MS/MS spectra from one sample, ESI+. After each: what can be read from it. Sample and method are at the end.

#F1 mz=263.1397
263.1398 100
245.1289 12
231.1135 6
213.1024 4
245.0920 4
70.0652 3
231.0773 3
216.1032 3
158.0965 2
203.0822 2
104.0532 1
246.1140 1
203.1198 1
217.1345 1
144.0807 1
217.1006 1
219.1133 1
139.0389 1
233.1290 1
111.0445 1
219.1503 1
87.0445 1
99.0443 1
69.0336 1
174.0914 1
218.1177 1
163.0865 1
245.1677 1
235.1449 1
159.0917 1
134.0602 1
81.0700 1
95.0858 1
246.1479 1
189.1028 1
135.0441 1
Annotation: Ion formula C14H19N2O3+; adduct and structure open. Estimated probability 1.00. Retention time: 159 s.
Peak assignments: 263.1398: C14H19N2O3+ precursor; 246.1140: C14H16NO3+ (NH3 lost); 245.1289: C14H17N2O2+ (H2O lost); 235.1449: C13H19N2O2+ (CO lost); 233.1290: C13H17N2O2+ (CH2O lost); 231.1135: C13H15N2O2+ (CH4O lost); 219.1503: C13H19N2O+ (CO2 lost); 219.1133: C12H15N2O2+ (C2H4O lost); 218.1177: C13H16NO2+ (CH3NO lost); 217.1345: C13H17N2O+ (CH2O2 lost); 213.1024: C13H13N2O+ (CH6O2 lost); 203.0822: C11H11N2O2+ (C3H8O lost); 189.1028: C11H13N2O+ (C3H6O2 lost); 174.0914: C11H12NO+ (C3H7NO2 lost); 163.0865: C9H11N2O+ (C5H8O2 lost); 159.0917: C10H11N2+ (C4H8O3 lost); 158.0965: C11H12N+ (C3H7NO3 lost); 144.0807: C10H10N+ (C4H9NO3 lost); 139.0389: C7H7O3+ (C7H12N2 lost); 135.0441: C8H7O2+ (C6H12N2O lost); 134.0602: C8H8NO+ (C6H11NO2 lost); 111.0445: C6H7O2+ (C8H12N2O lost); 99.0443: C5H7O2+ (C9H12N2O lost); 95.0858: C7H11+ (C7H8N2O3 lost); 87.0445: C4H7O2+ (C10H12N2O lost); 81.0700: C6H9+ (C8H10N2O3 lost); 70.0652: C4H8N+ (C10H11NO3 lost); 69.0336: C4H5O+ (C10H14N2O2 lost)

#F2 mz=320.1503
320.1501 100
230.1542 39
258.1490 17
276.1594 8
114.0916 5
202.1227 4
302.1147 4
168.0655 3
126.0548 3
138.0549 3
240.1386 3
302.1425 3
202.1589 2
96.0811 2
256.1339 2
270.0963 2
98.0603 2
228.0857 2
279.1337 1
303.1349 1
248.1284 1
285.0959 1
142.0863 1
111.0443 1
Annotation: Ion C17H22NO5+, likely [M+H]+ of C17H21NO5; structure open. Estimated probability 0.85. Retention time: 160 s.
Peak assignments: 320.1501: C17H22NO5+ precursor; 276.1594: C16H22NO3+ (CO2 lost); 258.1490: C16H20NO2+ (CH2O3 lost); 256.1339: C16H18NO2+ (CH2O2 + H2O lost); 240.1386: C16H18NO+ (CH4O4 lost); 230.1542: C15H20NO+ (C2H2O4 lost); 202.1589: C14H20N+ (C3H2O5 lost); 202.1227: C13H16NO+ (C4H6O4 lost); 168.0655: C8H10NO3+ (C9H12O2 lost); 138.0549: C7H8NO2+ (C10H14O3 lost); 126.0548: C6H8NO2+ (C11H14O3 lost); 114.0916: C6H12NO+; 96.0811: C6H10N+

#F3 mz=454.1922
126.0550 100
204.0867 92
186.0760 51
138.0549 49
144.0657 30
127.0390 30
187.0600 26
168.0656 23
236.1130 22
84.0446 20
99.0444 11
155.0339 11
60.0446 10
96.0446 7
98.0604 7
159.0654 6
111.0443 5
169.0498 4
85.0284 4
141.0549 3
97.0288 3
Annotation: Ion formula C18H32NO12+; adduct and structure open. Likely class: Organooxygen compounds. Estimated probability 1.00. Retention time: 161 s.
Peak assignments: 236.1130: C9H18NO6+; 204.0867: C8H14NO5+; 187.0600: C8H11O5+; 186.0760: C8H12NO4+; 168.0656: C8H10NO3+; 159.0654: C7H11O4+; 155.0339: C7H7O4+; 144.0657: C6H10NO3+; 138.0549: C7H8NO2+; 127.0390: C6H7O3+; 126.0550: C6H8NO2+; 111.0443: C6H7O2+; 99.0444: C5H7O2+; 98.0604: C5H8NO+; 96.0446: C5H6NO+; 84.0446: C4H6NO+; 60.0446: C2H6NO+

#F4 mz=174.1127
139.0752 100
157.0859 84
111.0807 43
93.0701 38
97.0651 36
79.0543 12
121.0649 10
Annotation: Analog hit: gamma-Octanolactone | CCCCC1CCC(=O)O1 | [M+NH4]+ | delta +13.9793 | +O -H2. Likely C8H12O3, observed as [M+NH4]+. Suggests CH2 oxidized to a carbonyl. The link is tentative. Retention time: 162 s.
Peak assignments: 157.0859: C8H13O3+ (NH3 lost); 139.0752: C8H11O2+ (H2O + NH3 lost); 121.0649: C8H9O+ (2 H2O + NH3 lost); 111.0807: C7H11O+ (CH5NO2 lost); 97.0651: C6H9O+ (C2H7NO2 lost); 79.0543: C6H7+ (C2H9NO3 lost)

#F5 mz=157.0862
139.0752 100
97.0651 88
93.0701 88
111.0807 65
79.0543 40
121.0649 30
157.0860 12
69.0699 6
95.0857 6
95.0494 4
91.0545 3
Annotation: Ion formula C8H13O3+; adduct and structure open. Estimated probability 1.00. Retention time: 163 s.
Peak assignments: 157.0860: C8H13O3+ precursor; 139.0752: C8H11O2+ (H2O lost); 121.0649: C8H9O+ (2 H2O lost); 111.0807: C7H11O+ (CH2O2 lost); 97.0651: C6H9O+ (C2H4O2 lost); 95.0857: C7H11+ (CH2O3 lost); 95.0494: C6H7O+ (C2H6O2 lost); 93.0701: C7H9+ (CH2O2 + H2O lost); 79.0543: C6H7+ (C2H6O3 lost); 69.0699: C5H9+ (C3H4O3 lost)

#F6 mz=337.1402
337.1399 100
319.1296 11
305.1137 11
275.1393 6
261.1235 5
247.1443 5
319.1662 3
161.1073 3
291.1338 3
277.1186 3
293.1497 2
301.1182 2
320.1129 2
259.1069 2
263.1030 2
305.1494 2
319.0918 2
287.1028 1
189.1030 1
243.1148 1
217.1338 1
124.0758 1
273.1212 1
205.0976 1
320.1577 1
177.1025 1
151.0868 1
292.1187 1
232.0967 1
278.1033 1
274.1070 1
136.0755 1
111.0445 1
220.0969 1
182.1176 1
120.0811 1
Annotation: Ion formula C16H21N2O6+; adduct and structure open. Estimated probability 1.00. Retention time: 165 s.
Peak assignments: 337.1399: C16H21N2O6+ precursor; 320.1129: C16H18NO6+ (NH3 lost); 319.1296: C16H19N2O5+ (H2O lost); 305.1137: C15H17N2O5+ (CH4O lost); 301.1182: C16H17N2O4+ (2 H2O lost); 293.1497: C15H21N2O4+ (CO2 lost); 292.1187: C15H18NO5+ (CH3NO lost); 291.1338: C15H19N2O4+ (CH2O2 lost); 287.1028: C15H15N2O4+ (CH6O2 lost); 278.1033: C14H16NO5+ (C2H5NO lost); 277.1186: C14H17N2O4+ (C2H4O2 lost); 275.1393: C15H19N2O3+ (CH2O3 lost); 274.1070: C15H16NO4+ (CH5NO2 lost); 263.1030: C13H15N2O4+ (C3H6O2 lost); 261.1235: C14H17N2O3+ (C2H4O3 lost); 259.1069: C14H15N2O3+ (C2H6O3 lost); 247.1443: C14H19N2O2+ (C2H2O4 lost); 232.0967: C13H14NO3+ (C3H7NO3 lost); 220.0969: C12H14NO3+ (C4H7NO3 lost); 217.1338: C13H17N2O+ (C3H4O5 lost); 205.0976: C11H13N2O2+ (C5H8O4 lost); 189.1030: C11H13N2O+ (C5H8O5 lost); 182.1176: C10H16NO2+ (C6H5NO4 lost); 177.1025: C10H13N2O+ (C6H8O5 lost); 161.1073: C10H13N2+ (C6H8O6 lost); 151.0868: C8H11N2O+ (C8H10O5 lost); 136.0755: C8H10NO+; 124.0758: C7H10NO+; 120.0811: C8H10N+; 111.0445: C6H7O2+

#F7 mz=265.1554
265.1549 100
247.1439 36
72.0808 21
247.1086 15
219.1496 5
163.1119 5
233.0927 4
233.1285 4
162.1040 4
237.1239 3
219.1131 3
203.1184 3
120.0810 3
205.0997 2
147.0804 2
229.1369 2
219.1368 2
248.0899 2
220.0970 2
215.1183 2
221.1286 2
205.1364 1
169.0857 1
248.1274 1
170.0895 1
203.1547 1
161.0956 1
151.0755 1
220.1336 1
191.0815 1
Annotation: Ion formula C14H21N2O3+; adduct and structure open. Estimated probability 1.00. Retention time: 165 s.
Peak assignments: 265.1549: C14H21N2O3+ precursor; 247.1439: C14H19N2O2+ (H2O lost); 237.1239: C12H17N2O3+ (C2H4 lost); 233.1285: C13H17N2O2+ (CH4O lost); 221.1286: C12H17N2O2+ (C2H4O lost); 220.0970: C12H14NO3+ (C2H7N lost); 219.1496: C13H19N2O+ (CH2O2 lost); 219.1131: C12H15N2O2+ (C2H6O lost); 215.1183: C13H15N2O+ (CH6O2 lost); 203.1184: C12H15N2O+ (C2H6O2 lost); 163.1119: C11H15O+ (C3H6N2O2 lost); 162.1040: C11H14O+•; 147.0804: C10H11O+ (C4H10N2O2 lost); 120.0810: C8H10N+ (C6H11NO3 lost); 72.0808: C4H10N+ (C10H11NO3 lost)
Structure candidates for C14H20N2O3 [M+H]+, most likely first: CC(C)C(NC(=O)CNCc1ccccc1)C(=O)O (0.05); Phenylalanylvaline, CC(C)C(NC(=O)C(N)Cc1ccccc1)C(=O)O (0.04); Valylphenylalanine, CC(C)C(N)C(=O)NC(Cc1ccccc1)C(=O)O (0.04); not listed (0.87)

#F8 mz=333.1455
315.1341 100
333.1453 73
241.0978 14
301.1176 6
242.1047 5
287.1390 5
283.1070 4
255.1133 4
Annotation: Ion C17H21N2O5+, likely [M+H]+ of C17H20N2O5; structure open. Estimated probability 0.93. Retention time: 166 s.
Peak assignments: 333.1453: C17H21N2O5+ precursor; 315.1341: C17H19N2O4+ (H2O lost); 301.1176: C16H17N2O4+ (CH4O lost); 287.1390: C16H19N2O3+ (CH2O2 lost); 241.0978: C14H13N2O2+ (C3H8O3 lost)

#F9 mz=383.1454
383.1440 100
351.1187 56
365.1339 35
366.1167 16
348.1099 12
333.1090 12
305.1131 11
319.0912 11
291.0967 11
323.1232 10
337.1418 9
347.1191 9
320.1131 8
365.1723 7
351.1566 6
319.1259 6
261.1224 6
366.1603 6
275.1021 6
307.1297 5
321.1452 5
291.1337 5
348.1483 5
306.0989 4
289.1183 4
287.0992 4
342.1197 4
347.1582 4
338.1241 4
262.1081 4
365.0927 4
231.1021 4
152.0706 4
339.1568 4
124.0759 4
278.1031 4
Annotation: Ion C17H23N2O8+, likely [M+H]+ of C17H22N2O8; structure open. Estimated probability 0.90. Retention time: 166 s.
Peak assignments: 383.1440: C17H23N2O8+ precursor; 365.1339: C17H21N2O7+ (H2O lost); 351.1187: C16H19N2O7+ (CH4O lost); 342.1197: C15H20NO8+ (C2H3N lost); 339.1568: C16H23N2O6+ (CO2 lost); 338.1241: C16H20NO7+ (CH3NO lost); 333.1090: C16H17N2O6+ (CH6O2 lost); 323.1232: C15H19N2O6+ (C2H4O2 lost); 321.1452: C16H21N2O5+ (CH2O3 lost); 320.1131: C16H18NO6+ (CH5NO2 lost); 319.1259: C13H21NO8+•; 319.0912: C15H15N2O6+ (C2H8O2 lost); 307.1297: C15H19N2O5+ (C2H4O3 lost); 306.0989: C15H16NO6+ (C2H7NO2 lost); 305.1131: C15H17N2O5+ (C2H6O3 lost); 291.1337: C15H19N2O4+ (C2H4O4 lost); 291.0967: C14H15N2O5+ (C3H8O3 lost); 289.1183: C15H17N2O4+ (C2H6O4 lost); 278.1031: C14H16NO5+ (C3H7NO3 lost); 275.1021: C14H15N2O4+ (C3H8O4 lost); 262.1081: C14H16NO4+ (C3H7NO4 lost); 261.1224: C14H17N2O3+ (C3H6O5 lost); 231.1021: C14H15O3+ (C3H8N2O5 lost); 152.0706: C8H10NO2+; 124.0759: C7H10NO+

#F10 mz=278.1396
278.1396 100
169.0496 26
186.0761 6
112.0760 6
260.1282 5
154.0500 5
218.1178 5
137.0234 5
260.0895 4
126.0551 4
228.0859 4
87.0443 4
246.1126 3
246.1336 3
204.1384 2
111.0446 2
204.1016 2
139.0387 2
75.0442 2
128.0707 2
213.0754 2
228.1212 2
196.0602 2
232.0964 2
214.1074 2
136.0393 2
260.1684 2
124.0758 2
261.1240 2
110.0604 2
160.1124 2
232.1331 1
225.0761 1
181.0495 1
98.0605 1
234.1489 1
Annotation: Ion formula C15H20NO4+; adduct and structure open. Estimated probability 0.99. Retention time: 167 s.
Peak assignments: 278.1396: C15H20NO4+ precursor; 260.1282: C15H18NO3+ (H2O lost); 246.1126: C14H16NO3+ (CH4O lost); 234.1489: C14H20NO2+ (CO2 lost); 232.1331: C14H18NO2+ (CH2O2 lost); 232.0964: C13H14NO3+ (C2H6O lost); 218.1178: C13H16NO2+ (C2H4O2 lost); 214.1074: C10H16NO4+ (C5H4 lost); 204.1384: C13H18NO+ (C2H2O3 lost); 204.1016: C12H14NO2+ (C3H6O2 lost); 196.0602: C9H10NO4+ (C6H10 lost); 186.0761: C8H12NO4+ (C7H8 lost); 181.0495: C9H9O4+ (C6H11N lost); 169.0496: C8H9O4+ (C7H11N lost); 160.1124: C11H14N+ (C4H6O4 lost); 154.0500: C7H8NO3+ (C8H12O lost); 139.0387: C7H7O3+ (C8H13NO lost); 137.0234: C7H5O3+ (C8H15NO lost); 136.0393: C7H6NO2+ (C8H14O2 lost); 128.0707: C6H10NO2+ (C9H10O2 lost); 126.0551: C6H8NO2+ (C9H12O2 lost); 124.0758: C7H10NO+ (C8H10O3 lost); 112.0760: C6H10NO+ (C9H10O3 lost); 111.0446: C6H7O2+ (C9H13NO2 lost); 110.0604: C6H8NO+ (C9H12O3 lost); 98.0605: C5H8NO+ (C10H12O3 lost); 87.0443: C4H7O2+ (C11H13NO2 lost); 75.0442: C3H7O2+

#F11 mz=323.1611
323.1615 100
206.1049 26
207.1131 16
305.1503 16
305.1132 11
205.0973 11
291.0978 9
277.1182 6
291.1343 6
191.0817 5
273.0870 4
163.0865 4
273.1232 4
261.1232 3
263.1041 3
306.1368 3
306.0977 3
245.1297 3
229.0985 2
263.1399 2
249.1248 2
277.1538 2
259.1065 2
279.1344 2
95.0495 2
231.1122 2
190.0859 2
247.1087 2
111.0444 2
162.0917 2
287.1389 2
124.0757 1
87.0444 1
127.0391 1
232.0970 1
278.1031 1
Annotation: Tentative composition C16H23N2O5+. Estimated probability 0.88. Retention time: 167 s.
Peak assignments: 323.1615: C16H23N2O5+ precursor; 305.1503: C16H21N2O4+ (H2O lost); 291.1343: C15H19N2O4+ (CH4O lost); 287.1389: C16H19N2O3+ (2 H2O lost); 279.1344: C14H19N2O4+ (C2H4O lost); 278.1031: C14H16NO5+ (C2H7N lost); 277.1538: C15H21N2O3+ (CH2O2 lost); 277.1182: C14H17N2O4+ (C2H6O lost); 273.1232: C15H17N2O3+ (CH6O2 lost); 263.1399: C14H19N2O3+ (C2H4O2 lost); 263.1041: C13H15N2O4+ (C3H8O lost); 261.1232: C14H17N2O3+ (C2H6O2 lost); 249.1248: C13H17N2O3+ (C3H6O2 lost); 247.1087: C13H15N2O3+ (C3H8O2 lost); 245.1297: C14H17N2O2+ (C2H6O3 lost); 232.0970: C13H14NO3+ (C3H9NO2 lost); 231.1122: C13H15N2O2+ (C3H8O3 lost); 229.0985: C13H13N2O2+ (C3H10O3 lost); 207.1131: C11H15N2O2+ (C5H8O3 lost); 206.1049: C11H14N2O2+•; 205.0973: C11H13N2O2+ (C5H10O3 lost); 191.0817: C10H11N2O2+ (C6H12O3 lost); 190.0859: C11H12NO2+ (C5H11NO3 lost); 163.0865: C9H11N2O+ (C7H12O4 lost); 162.0917: C10H12NO+ (C6H11NO4 lost); 127.0391: C6H7O3+ (C10H16N2O2 lost); 124.0757: C7H10NO+ (C9H13NO4 lost); 111.0444: C6H7O2+; 95.0495: C6H7O+; 87.0444: C4H7O2+

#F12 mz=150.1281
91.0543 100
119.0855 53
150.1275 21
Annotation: Ion formula C10H16N+; adduct and structure open. Likely class: Benzene and substituted derivatives. Estimated probability 1.00. Retention time: 170 s.
Peak assignments: 150.1275: C10H16N+ precursor; 119.0855: C9H11+ (CH5N lost); 91.0543: C7H7+ (C3H9N lost)

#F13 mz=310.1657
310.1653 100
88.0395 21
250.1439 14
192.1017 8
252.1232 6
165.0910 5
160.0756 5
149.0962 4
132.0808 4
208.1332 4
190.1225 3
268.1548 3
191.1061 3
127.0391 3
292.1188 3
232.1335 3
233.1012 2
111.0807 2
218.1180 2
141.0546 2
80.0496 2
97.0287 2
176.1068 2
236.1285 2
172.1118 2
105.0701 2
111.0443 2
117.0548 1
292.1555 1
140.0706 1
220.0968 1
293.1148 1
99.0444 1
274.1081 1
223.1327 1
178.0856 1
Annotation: Ion formula C16H24NO5+; adduct and structure open. Estimated probability 1.00. Retention time: 172 s.
Peak assignments: 310.1653: C16H24NO5+ precursor; 292.1555: C16H22NO4+ (H2O lost); 268.1548: C14H22NO4+ (C2H2O lost); 252.1232: C13H18NO4+ (C3H6O lost); 250.1439: C14H20NO3+ (C2H4O2 lost); 236.1285: C13H18NO3+ (C3H6O2 lost); 232.1335: C14H18NO2+ (C2H6O3 lost); 223.1327: C13H19O3+ (C3H5NO2 lost); 220.0968: C12H14NO3+ (C4H10O2 lost); 218.1180: C13H16NO2+ (C3H8O3 lost); 208.1332: C12H18NO2+ (C4H6O3 lost); 192.1017: C11H14NO2+ (C5H10O3 lost); 191.1061: C12H15O2+ (C4H9NO3 lost); 190.1225: C12H16NO+ (C4H8O4 lost); 178.0856: C10H12NO2+ (C6H12O3 lost); 176.1068: C11H14NO+ (C5H10O4 lost); 172.1118: C12H14N+ (C4H10O5 lost); 165.0910: C10H13O2+ (C6H11NO3 lost); 160.0756: C10H10NO+ (C6H14O4 lost); 149.0962: C10H13O+ (C6H11NO4 lost); 141.0546: C7H9O3+ (C9H15NO2 lost); 140.0706: C7H10NO2+ (C9H14O3 lost); 132.0808: C9H10N+ (C7H14O5 lost); 127.0391: C6H7O3+ (C10H17NO2 lost); 117.0548: C5H9O3+ (C11H15NO2 lost); 111.0807: C7H11O+ (C9H13NO4 lost); 111.0443: C6H7O2+ (C10H17NO3 lost); 105.0701: C8H9+; 99.0444: C5H7O2+; 97.0287: C5H5O2+; 88.0395: C3H6NO2+; 80.0496: C5H6N+

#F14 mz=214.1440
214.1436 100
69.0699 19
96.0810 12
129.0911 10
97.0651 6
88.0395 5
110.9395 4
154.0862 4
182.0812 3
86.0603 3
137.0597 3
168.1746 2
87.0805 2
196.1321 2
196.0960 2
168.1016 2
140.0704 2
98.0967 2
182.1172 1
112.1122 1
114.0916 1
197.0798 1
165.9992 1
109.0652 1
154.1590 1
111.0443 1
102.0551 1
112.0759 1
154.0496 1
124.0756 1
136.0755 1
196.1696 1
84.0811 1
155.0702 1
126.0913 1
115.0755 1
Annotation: Ion formula C11H20NO3+; adduct and structure open. Estimated probability 0.99. Retention time: 172 s.
Peak assignments: 214.1436: C11H20NO3+ precursor; 182.1172: C10H16NO2+ (CH4O lost); 168.1016: C9H14NO2+ (C2H6O lost); 155.0702: C8H11O3+ (C3H9N lost); 154.0862: C8H12NO2+ (C3H8O lost); 140.0704: C7H10NO2+ (C4H10O lost); 137.0597: C8H9O2+ (C3H11NO lost); 136.0755: C8H10NO+ (C3H10O2 lost); 129.0911: C7H13O2+ (C4H7NO lost); 126.0913: C7H12NO+ (C4H8O2 lost); 124.0756: C7H10NO+ (C4H10O2 lost); 114.0916: C6H12NO+ (C5H8O2 lost); 112.1122: C7H14N+ (C4H6O3 lost); 112.0759: C6H10NO+ (C5H10O2 lost); 111.0443: C6H7O2+ (C5H13NO lost); 109.0652: C7H9O+ (C4H11NO2 lost); 102.0551: C4H8NO2+ (C7H12O lost); 98.0967: C6H12N+ (C5H8O3 lost); 97.0651: C6H9O+ (C5H11NO2 lost); 96.0810: C6H10N+ (C5H10O3 lost); 88.0395: C3H6NO2+ (C8H14O lost); 87.0805: C5H11O+ (C6H9NO2 lost); 86.0603: C4H8NO+ (C7H12O2 lost); 84.0811: C5H10N+ (C6H10O3 lost); 69.0699: C5H9+ (C6H11NO3 lost)

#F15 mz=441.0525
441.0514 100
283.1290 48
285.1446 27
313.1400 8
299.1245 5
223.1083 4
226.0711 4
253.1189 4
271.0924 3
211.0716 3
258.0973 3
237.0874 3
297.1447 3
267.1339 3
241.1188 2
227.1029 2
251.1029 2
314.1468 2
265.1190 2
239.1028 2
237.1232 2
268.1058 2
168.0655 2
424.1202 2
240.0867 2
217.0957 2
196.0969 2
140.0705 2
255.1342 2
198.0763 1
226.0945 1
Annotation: Unknown. Retention time: 174 s.

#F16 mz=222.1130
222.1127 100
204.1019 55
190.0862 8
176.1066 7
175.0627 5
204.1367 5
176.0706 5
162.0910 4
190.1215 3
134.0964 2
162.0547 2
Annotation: Ion formula C12H16NO3+; adduct and structure open. Estimated probability 1.00. Retention time: 174 s.
Peak assignments: 222.1127: C12H16NO3+ precursor; 204.1019: C12H14NO2+ (H2O lost); 190.0862: C11H12NO2+ (CH4O lost); 176.1066: C11H14NO+ (CH2O2 lost); 176.0706: C10H10NO2+ (C2H6O lost); 162.0910: C10H12NO+ (C2H4O2 lost)

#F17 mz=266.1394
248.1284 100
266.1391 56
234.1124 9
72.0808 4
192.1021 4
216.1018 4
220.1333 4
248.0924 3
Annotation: Ion formula C14H20NO4+; adduct and structure open. Estimated probability 1.00. Retention time: 176 s.
Peak assignments: 266.1391: C14H20NO4+ precursor; 248.1284: C14H18NO3+ (H2O lost); 234.1124: C13H16NO3+ (CH4O lost); 72.0808: C4H10N+ (C10H10O4 lost)

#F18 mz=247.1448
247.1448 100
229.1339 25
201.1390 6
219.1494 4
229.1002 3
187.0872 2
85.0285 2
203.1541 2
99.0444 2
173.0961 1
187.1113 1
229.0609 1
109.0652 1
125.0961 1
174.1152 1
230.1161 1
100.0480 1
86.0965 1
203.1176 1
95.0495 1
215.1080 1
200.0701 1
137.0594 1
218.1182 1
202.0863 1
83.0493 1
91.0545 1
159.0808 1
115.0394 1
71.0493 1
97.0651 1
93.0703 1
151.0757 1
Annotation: Ion formula C14H19N2O2+; adduct and structure open. Estimated probability 0.99. Retention time: 176 s.
Peak assignments: 247.1448: C14H19N2O2+ precursor; 229.1339: C14H17N2O+ (H2O lost); 219.1494: C13H19N2O+ (CO lost); 203.1541: C13H19N2+ (CO2 lost); 201.1390: C13H17N2+ (CH2O2 lost); 187.1113: C13H15O+ (CH4N2O lost); 187.0872: C11H11N2O+ (C3H8O lost); 173.0961: C12H13O+ (C2H6N2O lost); 125.0961: C8H13O+ (C6H6N2O lost); 109.0652: C7H9O+ (C7H10N2O lost); 99.0444: C5H7O2+ (C9H12N2 lost); 85.0285: C4H5O2+ (C10H14N2 lost)

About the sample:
Listed for the study as a whole: environmental samples, Synechococcus
MS platform: Q Exactive
Method: positive mode, Q Exactive, MS2 DDA
Material: marine DOM extract only
Dataset: DOM LCMS Interlab Ring Trial - Lab 2
Keywords: Interlab DOM LCMS ring trial
Accession: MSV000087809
